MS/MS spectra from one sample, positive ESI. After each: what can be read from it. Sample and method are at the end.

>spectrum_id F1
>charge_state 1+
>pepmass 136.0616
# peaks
119.0351   100 <C5H3N4+ (loss of NH3)> / 136.0608   61 <precursor> / 92.0252   16 <C4H2N3+ (loss of CH4N2)> / 120.0379   9 / 94.0403   8 <C4H4N3+ (loss of CH2N2)> / 70.0663   5
109.0530   5 / 110.0337   4 / 82.0391   3 <C3H4N3+ (loss of C2H2N2)> / 91.0524   3
Result: [M+H]+ of Adenine (C5H5N5); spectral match. Nc1ncnc2[nH]cnc12. Compound class: Organoheterocyclic compounds / Imidazopyrimidines. RT = 19 s

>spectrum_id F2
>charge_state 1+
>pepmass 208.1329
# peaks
121.0649   100 <C8H9O+ (loss of C4H9NO)> / 103.0541   28 <C8H7+> / 93.0707   13 <C7H9+> / 91.0546   11 <C7H7+> / 122.0680   7 / 105.0451   4
Result: Ion formula C12H18NO2+; adduct and structure open. (p = 1.00). RT = 32 s

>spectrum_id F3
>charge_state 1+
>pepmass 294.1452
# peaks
120.0810   100 <C8H10N+> / 130.0496   52 <C5H8NO3+> / 136.0757   15 <C8H10NO+> / 147.0767   15 <C5H11N2O3+> / 121.0838   12 / 103.0550   11
84.0451   10 <C4H6NO+> / 230.1386   6 / 84.0811   5 / 182.0797   4 / 131.0546   4 / 86.0969   4
165.0550   4 / 258.1340   3 / 110.0696   3 / 123.0446   3 / 128.1047   3 / 119.0490   2
148.0764   2 / 125.0703   2 / 107.0491   2
Result: Level 3: C14H19N3O4 | [M+H]+ | Phe-Gln or isomer | NC(=O)CCC(NC(=O)C(N)Cc1ccccc1)C(=O)O. RT = 30 s

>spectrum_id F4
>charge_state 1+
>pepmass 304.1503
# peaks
143.1181   100 <C7H15N2O+> / 86.0971   79 <C5H12N+> / 141.1010   12 / 215.1384   7 <C10H19N2O3+ (loss of C2H3NO3)> / 144.1203   6 / 171.1130   6 <C8H15N2O2+>
200.1411   6 / 155.1166   6 / 157.1331   5 <C8H17N2O+> / 166.0842   5 / 110.0724   5 / 157.0982   4 <C7H13N2O2+>
183.1103   4 / 130.0481   4 / 134.0453   4 / 113.1087   3 / 173.0964   3 / 96.0817   3
74.0611   3 / 269.1117   3 / 191.1020   3 / 227.1048   3 / 110.0235   2 / 86.0614   2
129.1014   2 / 70.0615   2 / 130.0869   2 / 120.0743   2 / 138.0887   2 / 247.1289   2
156.0986   2 / 158.0849   2
Result: Likely formula C12H21N3O6 ([M+H]+, ion C12H22N3O6+). (p = 0.94). RT = 31 s.
Chance of each structure for C12H21N3O6 [M+H]+: Gly-Ile-Asp, CCC(C)C(NC(=O)CN)C(=O)NC(CC(=O)O)C(=O)O, p=0.10 | Gly-Leu-Asp, CC(C)CC(NC(=O)CN)C(=O)NC(CC(=O)O)C(=O)O, p=0.06 | something else, p=0.84

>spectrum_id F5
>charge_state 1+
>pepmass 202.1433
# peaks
156.1377   100 <C9H18NO+ (loss of CH2O2)> / 138.1263   13 / 100.0765   12 <C5H10NO+> / 157.1417   8 / 114.0910   8 <C6H12NO+ (loss of C4H8O2)> / 70.0665   7
120.0797   5 / 82.0655   5 <C5H8N+> / 110.0712   5 / 128.1441   4 / 84.0809   3 / 86.0975   3
85.0891   3 / 72.0820   3 / 136.1107   3 / 87.0666   3 / 96.0813   3 / 98.0973   2
Result: Likely formula C10H19NO3 ([M+H]+, ion C10H20NO3+). Class: Carboxylic acids and derivatives. (p = 0.97). RT = 33 s.
Chance of each structure for C10H19NO3 [M+H]+: CC(=O)C(C)NC(CC(C)C)C(=O)O (in silico), p=0.08 | CCC(C)C(NC(C)C(C)=O)C(=O)O (in silico), p=0.07 | something else, p=0.85

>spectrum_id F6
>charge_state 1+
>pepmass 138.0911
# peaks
103.0546   100 <C8H7+ (loss of H2O + NH3)> / 121.0648   53 <C8H9O+ (loss of NH3)> / 91.0548   50 <C7H7+ benzyl/tropylium> / 105.0449   16 / 93.0698   12 <C7H9+ (loss of CH3NO)> / 77.0387   11 <C6H5+ phenyl>
104.0575   8 / 95.0493   8 <C6H7O+ (loss of C2H5N)> / 122.0684   7 / 102.0455   6 / 92.0578   4 / 78.0473   4
119.0510   3 / 94.0422   3 / 106.0450   2
Result: Putatively Tyramine (C8H11NO, [M+H]+): NCCc1ccc(O)cc1. Belongs to Benzenoids / Benzene and substituted derivatives. RT = 23 s

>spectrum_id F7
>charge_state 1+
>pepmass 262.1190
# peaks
120.0806   100 <C8H10N+> / 146.0602   19 <C9H8NO+> / 188.0709   15 <C11H10NO2+ (loss of C2H6N2O)> / 103.0548   9 <C8H7+> / 159.0925   6 <C10H11N2+> / 147.0629   5
149.0120   4 / 130.9953   4 / 132.0797   4 / 154.0748   4 / 144.0705   4 / 118.0648   4
Result: Likely formula C13H15N3O3 ([M+H]+, ion C13H16N3O3+). (p = 0.95). RT = 98 s.
Chance of each structure for C13H15N3O3 [M+H]+: Glycyl-tryptophan, NCC(=O)NC(Cc1c[nH]c2ccccc12)C(=O)O, p=0.36 | something else, p=0.64

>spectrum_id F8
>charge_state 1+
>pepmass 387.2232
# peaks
187.1076   100 <C8H15N2O3+> / 173.1282   31 <C8H17N2O2+> / 70.0666   16 / 86.0965   7 <C5H12N+> / 188.1102   5
Result: Likely formula C17H30N4O6 ([M+H]+, ion C17H31N4O6+). (p = 0.98). RT = 94 s.
Chance of each structure for C17H30N4O6 [M+H]+: CC(NC(=O)C1CCCN1C(=O)C(NC(=O)C(N)C(C)O)C(C)C)C(=O)O (in silico), p=0.21 | something else, p=0.79

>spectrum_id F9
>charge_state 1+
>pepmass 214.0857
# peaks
168.0810   100 <C12H10N+ (loss of CH2O2)> / 167.0736   29 <C12H9N+•> / 154.0649   26 <C11H8N+ (loss of C2H4O2)> / 169.0861   17 / 172.0758   8 <C11H10NO+ (loss of C2H2O)> / 144.0806   8 <C10H10N+ (loss of C3H2O2)>
155.0718   7 / 170.0963   4 <C12H12N+ (loss of CO2)> / 130.0641   4 / 141.0718   4
Result: Likely formula C13H11NO2 ([M+H]+, ion C13H12NO2+). (p = 0.95). RT = 116 s.
Chance of each structure for C13H11NO2 [M+H]+: 5-(1H-indol-3-yl)penta-2,4-dienoic acid, O=C(O)C=CC=Cc1c[nH]c2ccccc12, p=0.07 | 2-(3H-pyrrolo[1,2-a]indol-3-yl)acetic acid, O=C(O)CC1C=Cn2c1cc1ccccc12, p=0.05 | something else, p=0.88

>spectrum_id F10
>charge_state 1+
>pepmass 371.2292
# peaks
187.1077   100 <C8H15N2O3+> / 157.1332   24 <C8H17N2O+> / 86.0973   20 <C5H12N+> / 70.0660   15 <C4H8N+> / 188.1117   8
Result: Likely formula C17H30N4O5 ([M+H]+, ion C17H31N4O5+). Class: Polypeptides. (p = 0.98). RT = 99 s

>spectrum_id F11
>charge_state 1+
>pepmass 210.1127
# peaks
136.0753   100 <C8H10NO+ tyrosine immonium> / 91.0563   62 / 119.0493   42 <C8H7O+ (loss of C3H9NO2)> / 123.0442   12 <C7H7O2+ (loss of C4H9NO)> / 118.0657   11 <C8H8N+ (loss of C3H8O3)> / 107.0459   8
151.0775   6 / 135.0725   6 / 109.0651   5 <C7H9O+ from *Cc1ccc(O)cc1> / 103.0498   5
Result: [M+H]+ of C11H15NO3: Tyrosine ethyl ester, CCOC(=O)C(N)Cc1ccc(O)cc1. Class: Carboxylic acids and derivatives. (p = 0.93). RT = 87 s.
Chance of each structure for C11H15NO3 [M+H]+: Tyrosine ethyl ester, CCOC(=O)C(N)Cc1ccc(O)cc1, p=0.93 | something else, p=0.07

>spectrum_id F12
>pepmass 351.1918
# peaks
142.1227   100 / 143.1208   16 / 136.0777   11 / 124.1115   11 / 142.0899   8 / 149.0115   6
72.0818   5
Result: Not annotated. RT = 77 s

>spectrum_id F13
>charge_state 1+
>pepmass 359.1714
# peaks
158.0967   100 <C11H12N+> / 185.0549   54 <C7H9N2O4+> / 130.0502   35 <C5H8NO3+> / 185.1071   26 <C12H13N2+> / 196.0757   23 <C13H10NO+> / 168.0792   20 <C9H12O3+•>
167.0455   14 <C7H7N2O3+> / 157.0595   14 / 156.0801   11 <C11H10N+> / 170.0586   10 / 139.0522   9 / 184.0750   8
144.0817   7 <C10H10N+> / 159.0940   6 / 186.0595   6 / 202.0827   6 <C7H12N3O4+> / 143.0737   4 / 170.0914   4
140.0764   4 / 169.0780   4 / 125.0359   4 / 111.0579   3 / 72.0840   3 / 186.1044   3
116.0691   3 / 84.0457   3 / 147.0800   3
Result: Likely formula C18H22N4O4 ([M+H]+, ion C18H23N4O4+). Class: Carboxylic acids and derivatives. (p = 0.98). RT = 83 s.
Chance of each structure for C18H22N4O4 [M+H]+: CC1NC(C(=O)NC(CCC(N)=O)C(=O)O)Cc2c1[nH]c1ccccc21 (in silico), p=0.18 | something else, p=0.82

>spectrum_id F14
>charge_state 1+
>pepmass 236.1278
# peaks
119.0728   100 <C8H9N+•> / 190.1223   58 <C12H16NO+ (loss of CH2O2)> / 120.0800   26 <C8H10N+> / 172.1116   19 <C12H14N+ (loss of CH2O2 + H2O)> / 118.0646   17 <C8H8N+> / 103.0544   15 <C8H7+>
91.0540   10 <C7H7+> / 191.1258   8 / 157.0882   7 / 105.0694   6 <C8H9+> / 107.0499   6 <C7H7O+> / 131.0849   5 <C10H11+>
156.0791   4 / 121.0841   3 / 104.0601   3 / 130.0669   3 / 145.0988   3 / 131.0487   2
132.0799   2 / 173.1148   2 / 155.0854   2 / 162.1274   2
Result: Likely formula C13H17NO3 ([M+H]+, ion C13H18NO3+). Class: Carboxylic acids and derivatives. (p = 0.94). RT = 63 s.
Chance of each structure for C13H17NO3 [M+H]+: CC(=O)C(C)NC(Cc1ccccc1)C(=O)O (in silico), p=0.19 | something else, p=0.81

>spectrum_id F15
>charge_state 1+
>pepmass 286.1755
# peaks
215.1386   100 <C10H19N2O3+ (loss of C3H5NO)> / 70.0669   41 / 86.0972   28 <C5H12N+> / 173.0908   23 / 141.1017   18 <C7H13N2O+> / 216.1454   11
126.0923   10 <C7H12NO+> / 175.1059   9 / 110.0726   9 / 72.0822   9 / 169.1324   9 / 169.0975   8 <C8H13N2O2+>
189.1209   8 / 116.0705   8 <C5H10NO2+> / 84.0821   7 / 120.0786   7 / 129.1039   5 / 215.0998   5
84.0449   4 <C4H6NO+> / 185.1282   4 <C9H17N2O2+> / 174.0967   4
Result: Likely formula C13H23N3O4 ([M+H]+, ion C13H24N3O4+). (p = 0.96). RT = 36 s.
Chance of each structure for C13H23N3O4 [M+H]+: Ala-Pro-Val, CC(N)C(=O)N1CCCC1C(=O)NC(C(=O)O)C(C)C, p=0.27 | something else, p=0.73

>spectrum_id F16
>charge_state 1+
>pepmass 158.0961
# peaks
143.0725   100 <C10H9N+•> / 158.0957   15 <precursor> / 142.0658   14 <C10H8N+ (loss of CH4)> / 115.0543   13 <C9H7+ (loss of C2H5N)> / 144.0759   11 / 130.0631   10
117.0585   9 / 116.0603   7 / 156.0793   5 / 91.0544   3 / 129.0680   3 / 146.0616   2
128.0465   2
Result: Ion formula C11H12N+; adduct and structure open. May be an in-source fragment. (p = 0.98). RT = 115 s

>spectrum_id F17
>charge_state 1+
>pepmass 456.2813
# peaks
244.1289   100 <C10H18N3O4+> / 147.0759   40 <C5H11N2O3+> / 245.1330   14 / 185.1648   11 <C10H21N2O+> / 227.1009   9 / 130.0489   8
86.0978   5 / 70.0661   4 <C4H8N+> / 213.1605   4 / 343.1933   3 / 148.0799   2
Result: Ion formula C21H38N5O6+; adduct and structure open. (p = 0.99). RT = 60 s

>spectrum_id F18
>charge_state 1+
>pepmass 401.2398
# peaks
217.1193   100 <C9H17N2O4+> / 157.1334   24 <C8H17N2O+> / 70.0663   15 / 86.0980   13 / 218.1218   7 / 158.0946   6
156.0823   6
Result: Likely formula C18H32N4O6 ([M+H]+, ion C18H33N4O6+). Class: Polypeptides. (p = 0.94). RT = 112 s

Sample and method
Source given for the study: food metagenome
Instrument: maXis
This injection: material: Unoaked sake; method: dilution 1x
Study: GFOP - subsets - Qemistree
